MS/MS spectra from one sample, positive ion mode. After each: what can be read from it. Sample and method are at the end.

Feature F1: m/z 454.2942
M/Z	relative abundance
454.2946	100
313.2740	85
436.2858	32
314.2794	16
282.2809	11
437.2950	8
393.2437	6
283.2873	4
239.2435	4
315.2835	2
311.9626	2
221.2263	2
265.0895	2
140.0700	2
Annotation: LPE 16:0, C21H44NO7P, [M+H]+; lysophosphatidylethanolamine by its class-specific fragments. Retention 4.1 min.
Peaks:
  282.2809: C18H36NO+
  313.2740: C19H37O3+
  393.2437: C19H38O6P+ loss of C2H7NO
  436.2858: C21H43NO6P+ loss of H2O
  454.2946: C21H45NO7P+ precursor

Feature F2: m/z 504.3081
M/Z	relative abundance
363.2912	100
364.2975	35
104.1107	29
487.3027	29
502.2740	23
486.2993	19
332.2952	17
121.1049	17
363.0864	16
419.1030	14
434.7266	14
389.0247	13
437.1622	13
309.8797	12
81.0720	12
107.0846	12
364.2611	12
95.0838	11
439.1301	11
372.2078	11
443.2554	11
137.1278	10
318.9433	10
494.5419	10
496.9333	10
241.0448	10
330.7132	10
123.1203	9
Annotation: Precursor ion composition C25H47NO7P+; no structure assigned. Retention 4.1 min.
Peaks:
  81.0720: C6H9+
  363.2912: C23H39O3+
  364.2611: C18H39NO4P+
  486.2993: C25H45NO6P+ loss of H2O

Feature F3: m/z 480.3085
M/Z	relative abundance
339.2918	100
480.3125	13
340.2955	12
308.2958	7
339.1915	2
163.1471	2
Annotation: [M+H]+ of LPE 18:1, C23H46NO7P (rule-based lipid annotation). Double-bond position and branching are not determined. Retention 4.1 min.
Peaks:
  308.2958: C20H38NO+
  339.2918: C21H39O3+
  480.3125: C23H47NO7P+ precursor

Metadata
Sample origin: Mus musculus
Instrument: Bruker impact HD (Q-TOF)
Preparation in this study: Untargeted LC-MS/MS on a Bruker impact HD Q-TOF of extracts from maternal and fetal tissues, serum, urine, feces and cecal content.
Material: maternal brain
Time: embryonic day 17.5
Data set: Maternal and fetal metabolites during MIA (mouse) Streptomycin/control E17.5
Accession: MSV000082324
